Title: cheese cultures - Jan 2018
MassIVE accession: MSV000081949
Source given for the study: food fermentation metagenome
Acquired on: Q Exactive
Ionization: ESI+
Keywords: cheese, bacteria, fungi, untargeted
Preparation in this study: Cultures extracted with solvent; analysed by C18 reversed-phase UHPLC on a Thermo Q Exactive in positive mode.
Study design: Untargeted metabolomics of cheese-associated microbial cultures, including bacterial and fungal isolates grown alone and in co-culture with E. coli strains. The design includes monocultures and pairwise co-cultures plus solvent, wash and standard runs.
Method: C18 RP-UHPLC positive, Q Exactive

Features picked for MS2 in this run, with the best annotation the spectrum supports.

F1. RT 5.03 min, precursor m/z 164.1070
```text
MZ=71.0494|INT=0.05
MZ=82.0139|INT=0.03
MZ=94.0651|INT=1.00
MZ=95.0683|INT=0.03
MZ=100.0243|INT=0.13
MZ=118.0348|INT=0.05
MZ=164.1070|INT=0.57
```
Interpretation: Likely formula C10H13NO ([M+H]+, ion C10H14NO+). Estimated probability 0.95.

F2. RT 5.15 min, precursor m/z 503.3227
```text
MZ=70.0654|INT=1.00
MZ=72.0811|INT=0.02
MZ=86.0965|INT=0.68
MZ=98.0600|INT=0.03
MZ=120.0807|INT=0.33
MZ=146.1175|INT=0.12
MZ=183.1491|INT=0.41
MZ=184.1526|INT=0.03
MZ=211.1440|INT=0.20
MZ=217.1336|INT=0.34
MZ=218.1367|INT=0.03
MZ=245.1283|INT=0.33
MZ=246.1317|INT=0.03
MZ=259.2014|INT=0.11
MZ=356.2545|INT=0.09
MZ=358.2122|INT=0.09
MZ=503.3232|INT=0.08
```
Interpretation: Likely formula C27H42N4O5 ([M+H]+, ion C27H43N4O5+). Likely class: Polypeptides. Estimated probability 0.98.

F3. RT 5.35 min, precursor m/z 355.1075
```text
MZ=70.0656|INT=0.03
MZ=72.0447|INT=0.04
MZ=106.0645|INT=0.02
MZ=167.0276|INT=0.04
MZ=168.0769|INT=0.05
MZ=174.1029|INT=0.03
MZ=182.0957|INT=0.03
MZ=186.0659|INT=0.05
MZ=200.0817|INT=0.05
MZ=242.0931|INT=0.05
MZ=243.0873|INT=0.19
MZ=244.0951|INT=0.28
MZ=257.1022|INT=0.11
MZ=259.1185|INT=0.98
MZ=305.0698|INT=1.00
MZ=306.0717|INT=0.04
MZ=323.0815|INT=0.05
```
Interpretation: Likely formula C14H18N4O5S ([M+H]+, ion C14H19N4O5S+). Estimated probability 0.97.

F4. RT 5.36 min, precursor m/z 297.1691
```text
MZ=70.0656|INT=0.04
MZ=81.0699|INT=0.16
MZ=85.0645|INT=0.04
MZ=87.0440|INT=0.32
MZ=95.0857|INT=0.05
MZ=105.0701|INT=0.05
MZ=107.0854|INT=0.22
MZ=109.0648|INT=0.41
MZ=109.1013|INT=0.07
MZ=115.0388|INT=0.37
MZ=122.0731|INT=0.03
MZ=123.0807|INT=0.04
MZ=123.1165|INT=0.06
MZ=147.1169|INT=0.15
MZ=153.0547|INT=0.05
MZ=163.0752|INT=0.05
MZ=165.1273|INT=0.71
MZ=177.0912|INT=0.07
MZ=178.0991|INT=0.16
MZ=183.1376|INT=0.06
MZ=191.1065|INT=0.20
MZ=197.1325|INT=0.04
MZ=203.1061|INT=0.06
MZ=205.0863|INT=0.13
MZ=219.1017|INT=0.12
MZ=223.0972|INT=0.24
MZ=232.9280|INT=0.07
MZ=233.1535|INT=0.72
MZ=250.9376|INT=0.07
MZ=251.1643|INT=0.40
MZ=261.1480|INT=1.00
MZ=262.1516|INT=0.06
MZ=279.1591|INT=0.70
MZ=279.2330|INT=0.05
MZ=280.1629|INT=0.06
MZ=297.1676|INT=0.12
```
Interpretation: Composition C16H25O5+; not identified further. Estimated probability 0.99.

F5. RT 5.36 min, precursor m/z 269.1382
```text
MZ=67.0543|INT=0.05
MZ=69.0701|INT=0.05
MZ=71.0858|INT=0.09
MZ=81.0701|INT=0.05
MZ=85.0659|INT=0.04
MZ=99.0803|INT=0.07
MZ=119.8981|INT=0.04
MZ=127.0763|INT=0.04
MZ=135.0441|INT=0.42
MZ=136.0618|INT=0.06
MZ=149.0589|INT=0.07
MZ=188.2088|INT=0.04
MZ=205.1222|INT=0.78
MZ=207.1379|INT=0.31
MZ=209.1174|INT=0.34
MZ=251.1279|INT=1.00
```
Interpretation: Composition C14H21O5+; not identified further. Estimated probability 0.95.

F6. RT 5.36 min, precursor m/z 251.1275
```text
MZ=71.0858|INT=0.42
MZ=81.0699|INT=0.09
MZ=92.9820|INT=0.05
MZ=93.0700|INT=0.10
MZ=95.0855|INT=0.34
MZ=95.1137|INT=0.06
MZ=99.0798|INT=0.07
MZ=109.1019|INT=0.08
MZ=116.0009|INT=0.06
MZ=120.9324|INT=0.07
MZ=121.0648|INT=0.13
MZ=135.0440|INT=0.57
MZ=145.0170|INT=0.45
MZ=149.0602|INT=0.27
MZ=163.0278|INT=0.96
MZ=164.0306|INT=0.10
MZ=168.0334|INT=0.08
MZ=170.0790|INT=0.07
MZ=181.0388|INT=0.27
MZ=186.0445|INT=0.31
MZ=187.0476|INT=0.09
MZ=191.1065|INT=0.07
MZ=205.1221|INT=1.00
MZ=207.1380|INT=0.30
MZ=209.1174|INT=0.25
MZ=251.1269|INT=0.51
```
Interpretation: Composition C14H19O4+; not identified further. Estimated probability 0.98.

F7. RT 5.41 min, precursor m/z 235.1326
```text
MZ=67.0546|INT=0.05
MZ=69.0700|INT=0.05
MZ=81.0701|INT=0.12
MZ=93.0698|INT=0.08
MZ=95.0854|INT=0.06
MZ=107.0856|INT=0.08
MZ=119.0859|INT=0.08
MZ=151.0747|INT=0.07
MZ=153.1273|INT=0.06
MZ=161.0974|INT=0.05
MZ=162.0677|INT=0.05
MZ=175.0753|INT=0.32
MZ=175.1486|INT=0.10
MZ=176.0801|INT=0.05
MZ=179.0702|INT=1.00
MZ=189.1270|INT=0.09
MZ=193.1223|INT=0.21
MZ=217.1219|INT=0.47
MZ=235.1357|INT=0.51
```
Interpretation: No confident match or formula.

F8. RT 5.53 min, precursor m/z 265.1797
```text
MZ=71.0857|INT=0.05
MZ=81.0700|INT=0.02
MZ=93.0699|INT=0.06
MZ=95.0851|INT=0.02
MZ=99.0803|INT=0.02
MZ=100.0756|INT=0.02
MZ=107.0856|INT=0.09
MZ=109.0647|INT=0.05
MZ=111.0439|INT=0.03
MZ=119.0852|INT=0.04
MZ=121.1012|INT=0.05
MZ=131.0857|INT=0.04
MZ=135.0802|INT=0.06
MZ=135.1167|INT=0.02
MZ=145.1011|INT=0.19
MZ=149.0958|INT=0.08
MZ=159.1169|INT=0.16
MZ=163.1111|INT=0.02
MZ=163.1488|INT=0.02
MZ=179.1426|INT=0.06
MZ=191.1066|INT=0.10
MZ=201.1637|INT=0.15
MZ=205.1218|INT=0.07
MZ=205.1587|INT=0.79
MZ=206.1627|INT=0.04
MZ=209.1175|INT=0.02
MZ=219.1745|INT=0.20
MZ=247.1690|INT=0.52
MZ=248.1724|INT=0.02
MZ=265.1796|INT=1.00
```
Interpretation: Composition C16H25O3+; not identified further. Estimated probability 1.00.
